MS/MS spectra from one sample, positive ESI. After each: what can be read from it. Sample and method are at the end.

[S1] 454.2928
dominant: m/z 313.2734 [C19H37O3+]
intermediate: m/z 95.0853 [C7H11+] 282.2816 314.2736
minor: m/z 81.0723 83.0837 85.0962 105.9702 111.1177 [C8H15+] 138.1448 146.0808 [C6H12NO3+] 173.0185 239.2417 243.8898 283.2832 284.2843 295.0918 300.9849 326.7839 337.1969 351.3777 382.7760
What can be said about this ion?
[M+H]+ of LPE 16:0, C21H44NO7P (rule-based lipid annotation). Branching and the place of the chain on the backbone are not determined. Observed at 6.1 min.

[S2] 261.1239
dominant: m/z 120.0811 [C8H10N+]
intermediate: m/z 86.0601 [C4H8NO+] 116.0705 [C5H10NO2+] 170.0703 187.1242 [C12H15N2+ (C2H2O3 lost)]
minor: m/z 91.0543 103.0548 [C8H7+] 121.0833 136.0751 [C8H10NO+] 158.0977 160.1112 [C11H14N+] 170.0965 [C12H12N+ (C2H5NO3 lost)] 215.1184 [C13H15N2O+ (CH2O2 lost)] 233.1322 261.1273
Which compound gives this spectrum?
Composition C14H17N2O3+; not identified further. Observed at 2.5 min.

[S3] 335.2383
dominant: m/z 209.1335 [C16H17+] 227.1425 [C16H19O+]
intermediate: m/z 171.1185 183.1186 194.1086 [C15H14+•] 197.1336 [C15H17+] 210.1349 228.1425 253.1584 [C18H21O+ (C6H10 lost)] 291.2136 317.2255 [C24H29+ (H2O lost)]
minor: m/z 157.1013 [C12H13+] 169.1039 184.1232 185.1304 195.1167 [C15H15+] 199.1533 207.1169 [C16H15+] 223.1464 224.1538 264.1812 335.2403 [C24H31O+ (precursor)]
What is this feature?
Composition C24H31O+; not identified further. May be an in-source fragment. Observed at 4.4 min.

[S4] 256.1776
dominant: m/z 169.1346 [C9H17N2O+ (C2H5N3O lost)] 195.1127 [C10H15N2O2+ (CH7N3 lost)] 197.1284 [C10H17N2O2+ (CH5N3 lost)]
intermediate: m/z 98.0596 [C5H8NO+] 124.1122 [C8H14N+] 127.0864 [C6H11N2O+] 152.1077 [C9H14NO+] 167.1185 [C9H15N2O+ (C2H7N3O lost)] 198.1333 256.1781 [C11H22N5O2+ (precursor)]
minor: m/z 85.0383 110.0721 [C5H8N3+] 125.0699 170.1397 194.1281 196.1165 239.1491 [C11H19N4O2+ (NH3 lost)] 254.1612
What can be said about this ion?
Ion C11H22N5O2+, likely [M+H]+ of C11H21N5O2; structure open. Likely class: Carboxylic acids and derivatives. Observed at 1.0 min.
Chance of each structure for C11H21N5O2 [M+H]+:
  CC(C)C1NC(=O)C(CCCNC(=N)N)NC1=O (in silico) 0.17
  something else 0.83

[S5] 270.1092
dominant: m/z 152.0572 [C7H8N2O2+•]
intermediate: m/z 135.0307 [C7H5NO2+•] 206.0934 [C10H12N3O2+ (CH2O2 + H2O lost)] 224.1039 [C10H14N3O3+ (CH2O2 lost)] 252.0986 [C11H14N3O4+ (H2O lost)] 270.1098 [C11H16N3O5+ (precursor)]
minor: m/z 110.0717 117.0547 121.0657 136.0773 152.0820 [C7H10N3O+] 153.0566 164.0819 [C8H10N3O+] 178.0974 [C9H12N3O+ (C2H4O4 lost)] 196.1088 [C9H14N3O2+ (C2H2O3 lost)] 207.0940 225.1064 242.1105
What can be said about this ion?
Tentative composition C11H16N3O5+. Another ion of the same compound would help confirm this. Observed at 1.0 min.

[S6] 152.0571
dominant: m/z 135.0306 [C5H3N4O+ (NH3 lost)] 152.0562 [C5H6N5O+ (precursor)]
intermediate: m/z 82.0651 99.0915 110.0346 [C4H4N3O+ (CH2N2 lost)] 127.0864
minor: m/z 85.0402 93.0079 [C4HN2O+ (CH5N3 lost)] 98.0587 107.0362 [C4H3N4+ (CH3NO lost)] 110.0590 128.0461 134.0467 [C5H4N5+ (H2O lost)] 136.0330 150.0907
Identity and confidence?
Composition C5H6N5O+; not identified further. Observed at 0.9 min.

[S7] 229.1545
dominant: m/z 86.0963 [C5H12N+] 116.0704 [C5H10NO2+]
intermediate: m/z 84.0440 [C4H6NO+]
minor: m/z 84.0779 87.0985 97.9691 138.0918
What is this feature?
Ion C11H21N2O3+, likely [M+H]+ of C11H20N2O3; structure open. Likely class: Carboxylic acids and derivatives. Observed at 2.1 min.
Chance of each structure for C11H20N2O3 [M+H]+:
  H-Ile-Pro-OH, CCC(C)C(N)C(=O)N1CCCC1C(=O)O 0.18
  Leucylproline, CC(C)CC(N)C(=O)N1CCCC1C(=O)O 0.14
  something else 0.68

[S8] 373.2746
dominant: m/z 133.1010 [C10H13+] 199.1466 355.2625 [C24H35O2+ (H2O lost)]
intermediate: m/z 81.0682 95.0859 [C7H11+] 105.0718 107.0836 109.0652 [C7H9O+] 121.0981 131.0852 [C10H11+] 143.0812 145.1016 [C11H13+] 149.1327 [C11H17+] 157.1000 159.1159 [C12H15+] 171.1155 173.1318 [C13H17+] 185.1325 [C14H17+] 213.1671 227.1816 247.1712 [C16H23O2+] 356.2706 [C24H36O2+•]
Best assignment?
[M+H-2H2O]+ of C24H40O5: cholic acid, CC(CCC(=O)O)C1CCC2C3C(O)CC4CC(O)CCC4(C)C3CC(O)C12C, or an isomer much like it. Likely class: Steroids and steroid derivatives. Observed at 5.7 min.
Chance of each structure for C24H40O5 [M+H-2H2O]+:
  cholic acid, CC(CCC(=O)O)C1CCC2C3C(O)CC4CC(O)CCC4(C)C3CC(O)C12C 0.28
  CC(CCC(=O)O)C1CCC2C3C(O)CC4(O)CCCCC4(C)C3CC(O)C12C 0.06
  3alpha,12alpha,15alpha-Trihydroxy-5beta-cholan-24-oic Acid, CC(CCC(=O)O)C1CC(O)C2C3CCC4CC(O)CCC4(C)C3CC(O)C12C 0.05
  CC(CCC(=O)O)C1CCC2C3CCC4(O)CC(O)CCC4(C)C3CC(O)C12C 0.05
  CC(CCC(=O)O)C1CC2C3C(O)CC4CC(O)CCC4(C)C3CC(O)C2(C)C1 0.04
  something else 0.52

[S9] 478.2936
dominant: m/z 337.2742 [C21H37O3+]
intermediate: m/z 81.0713 93.0717 306.2791 [C20H36NO+] 338.2782 395.2287 431.2425 [C21H38NO6P+•] 437.2694 [C21H42O7P+ (C2H3N lost)] 449.2594 450.2615 [C21H41NO7P+ (C2H4 lost)]
minor: m/z 83.0876 91.0523 121.0997 123.1173 [C9H15+] 155.0114 [C3H8O5P+] 163.1451 198.0568 307.2865 339.2778 447.2465 467.2685 468.2717
Annotation?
Lipid: LPE 18:2 (C23H44NO7P, [M+H]+). Observed at 6.0 min.

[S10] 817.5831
dominant: m/z 355.2638 [C24H35O2+] 373.2744 [C24H37O3+]
intermediate: m/z 356.2670 374.2777
minor: m/z 337.2536 [C24H33O+] 357.2707
What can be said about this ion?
Composition C48H81O10+; not identified further. Observed at 4.9 min.

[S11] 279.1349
dominant: m/z 136.0760 [C8H10NO+]
intermediate: m/z 91.0536 [C7H7+] 116.0705 [C5H10NO2+] 119.0488 [C8H7O+] 137.0788
minor: m/z 114.0570 117.0738 120.0787
What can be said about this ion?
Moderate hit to tyrosyl-proline, NC(Cc1ccc(O)cc1)C(=O)N1CCCC1C(=O)O; C14H18N2O4 as [M+H]+. The formula is firmer than the structure. Observed at 1.7 min.

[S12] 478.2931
dominant: m/z 337.2747 [C21H37O3+]
intermediate: m/z 81.0688 95.0848 [C7H11+] 119.0844 155.0118 306.2771 338.2772 339.2816 413.2358 431.2462 [C21H38NO6P+•] 449.2578 450.2639
minor: m/z 79.0536 [C6H7+] 82.9438 133.1008 [C10H13+] 135.1179 [C10H15+] 263.2345 307.2872 395.2252 415.2804 437.2632 467.2653
Identity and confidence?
Level 3: LPE 18:2 | C23H44NO7P | [M+H]+. Observed at 6.0 min.

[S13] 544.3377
dominant: m/z 485.2636 [C23H43NaO7P+ (C3H9N lost)]
intermediate: m/z 104.1068 [C5H14NO+] 146.9815 [C2H5NaO4P+] 339.2884 486.2644
minor: m/z 86.0595 86.0957 [C5H12N+] 155.0063 174.1143 233.0164 283.2801 337.2891 340.2924 354.3146 368.3179 402.3294 406.0881 446.2810 455.3366 487.2677 511.0374 544.3372 [C26H52NNaO7P+ (precursor)]
Which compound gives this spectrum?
Ion C26H52NNaO7P+, likely [M+Na]+ of C26H52NO7P; structure open. Observed at 6.3 min.

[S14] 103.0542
dominant: m/z 77.0379 [C6H5+ (C2H2 lost)]
intermediate: m/z 95.0498 103.0545 [C8H7+ (precursor)]
minor: m/z 78.0403 80.0278 81.0351 82.0399
Which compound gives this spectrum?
Composition C8H7+; not identified further. Observed at 1.1 min.

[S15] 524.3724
dominant: m/z 184.0739 [C5H15NO4P+]
intermediate: m/z 86.0962 [C5H12N+] 104.1069 [C5H14NO+] 185.0766
minor: m/z 125.0006 258.1106 [C8H21NO6P+] 506.3635 [C26H53NO6P+ (H2O lost)] 524.3729 [C26H55NO7P+ (precursor)]
Best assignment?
lysophosphatidylcholine; LPC 18:0; C26H54NO7P; [M+H]+. The spectrum gives chain length, not branching or attachment site. Observed at 6.6 min.

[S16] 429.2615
dominant: m/z 429.2627 [C24H38NaO5+ (precursor)]
intermediate: m/z 353.2486 [C24H33O2+ (H5NaO3 lost)] 427.2144
minor: m/z 79.0533 [C6H7+] 123.0813 [C8H11O+] 157.1030 171.1126 174.1382 177.1267 [C12H17O+] 193.1230 [C12H17O2+] 195.1386 [C12H19O2+] 209.1348 211.1455 239.1412 [C15H20NaO+] 243.1357 [C14H20NaO2+] 299.2075 306.2010 335.2413 354.2494 371.2559 [C22H36NaO3+ (C2H2O2 lost)] 409.2094 410.2061
What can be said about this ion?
Composition C24H38NaO5+; not identified further. Observed at 4.4 min.

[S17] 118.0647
dominant: m/z 91.0537 [C7H7+ (HCN lost)]
intermediate: m/z 118.0649 [C8H8N+ (precursor)]
minor: m/z 89.0358 92.0577 102.0334 115.0521 115.9464
Identity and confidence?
Composition C8H8N+; not identified further. Observed at 2.1 min.

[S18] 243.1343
dominant: m/z 86.0958 [C5H12N+]
intermediate: m/z 84.0454 [C4H6NO+] 197.1286 [C10H17N2O2+ (CH2O2 lost)]
minor: m/z 84.0794 96.0438 [C5H6NO+] 103.0529 106.0548 120.0794 129.0648 129.1028 130.0659 132.1019 [C6H14NO2+] 197.0735
What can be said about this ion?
Composition C11H19N2O4+; not identified further. Observed at 2.5 min.

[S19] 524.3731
dominant: m/z 184.0730 [C5H15NO4P+]
intermediate: m/z 522.6119
minor: m/z 86.0942 106.9631 117.9628 183.0859 185.0739 185.8899 191.0151 213.0914 [C14H13O2+] 233.8709 254.9357 267.1220 269.2136 291.2349 304.1006 353.3034 [C22H41O3+] 389.2342 417.1779 444.1028 465.2366 521.2731
What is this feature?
Composition C26H55NO7P+; not identified further. Likely class: Glycerophospholipids. Observed at 6.5 min.

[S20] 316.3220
dominant: m/z 268.3022 298.3108 [C19H40NO+ (H2O lost)]
intermediate: m/z 81.0058 81.0698 [C6H9+] 83.0877 85.1016 [C6H13+] 95.0865 [C7H11+] 109.1032 269.3039 280.2988 [C19H38N+ (2 H2O lost)] 281.2976 299.3159
minor: m/z 97.1031 98.0728 164.9241 198.9435 204.8908 213.8730 215.0267 261.0744 264.9184 305.9004
Best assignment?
Composition C19H42NO2+; not identified further. Observed at 5.7 min.

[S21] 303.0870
dominant: m/z 153.0190 [C7H5O4+]
intermediate: m/z 111.0066 123.0572 130.0666 152.0135 172.1405 177.0537 [C10H9O3+] 242.1693
minor: m/z 84.0771 86.0950 116.0716 117.0157 123.1144 136.0600 136.9353 146.0649 155.0278 173.0576 199.0687 237.0278 238.0261 283.1235
What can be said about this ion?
Composition C16H15O6+; not identified further. Observed at 2.9 min.
Chance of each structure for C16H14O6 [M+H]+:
  homoeriodictyol chalcone, COc1cc(C=CC(=O)c2c(O)cc(O)cc2O)ccc1O 0.08
  COc1ccc(C=CC(=O)c2c(O)cc(O)cc2O)cc1O 0.04
  something else 0.88

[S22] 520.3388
dominant: m/z 184.0731 [C5H15NO4P+]
intermediate: m/z 125.0005 [C2H6O4P+] 287.9287 431.2503 467.2693
minor: m/z 86.0567 126.0244 189.0963 195.1719 209.8621 220.0438 220.9457 224.9169 285.1241 [C14H22O4P+] 334.9551 361.2213 370.8197 400.1367 402.1038 413.2275 481.7854 483.2959
Identity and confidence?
Composition C26H51NO7P+; not identified further. Likely class: Glycerophospholipids. Observed at 5.9 min.

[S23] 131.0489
dominant: m/z 103.0549 [C8H7+ (CO lost)]
intermediate: m/z 77.0381 [C6H5+ (C3H2O lost)] 102.0459 [C8H6+•] 105.0431
minor: m/z 78.0404 86.0965 87.0936 88.9515 95.0501 104.0556 105.0115 106.0481 118.9954
Identity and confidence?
Composition C9H7O+; not identified further. Observed at 1.2 min.

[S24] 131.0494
dominant: m/z 77.0382 [C6H5+ (C3H2O lost)] 103.0538 [C8H7+ (CO lost)]
intermediate: m/z 95.0490 102.0471 [C8H6+•] 104.0596 105.0452
minor: m/z 75.0183
Best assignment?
Composition C9H7O+; not identified further. Observed at 1.1 min.

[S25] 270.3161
dominant: m/z 270.3159 [C18H40N+ (precursor)]
intermediate: m/z 186.2219 [C12H28N+ (C6H12 lost)]
minor: m/z 85.1004 [C6H13+] 100.1116 102.1273 [C6H16N+] 114.1274 184.2066 [C12H26N+ (C6H14 lost)] 187.2248
Annotation?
Composition C18H40N+; not identified further. Likely class: Organonitrogen compounds. Observed at 5.4 min.

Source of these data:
Source given for the study: multiple bacteria species
Instrument: maXis
Preparation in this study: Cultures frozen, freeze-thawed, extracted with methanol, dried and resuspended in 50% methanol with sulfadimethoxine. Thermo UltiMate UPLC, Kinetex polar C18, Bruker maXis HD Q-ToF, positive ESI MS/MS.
Material: bacterial culture
Time: 72 h anaerobic incubation
Strain: Bacteroides sp. D2
Extract: methanol
Method: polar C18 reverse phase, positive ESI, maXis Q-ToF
Medium: fecal culture medium with bile salts
Dataset: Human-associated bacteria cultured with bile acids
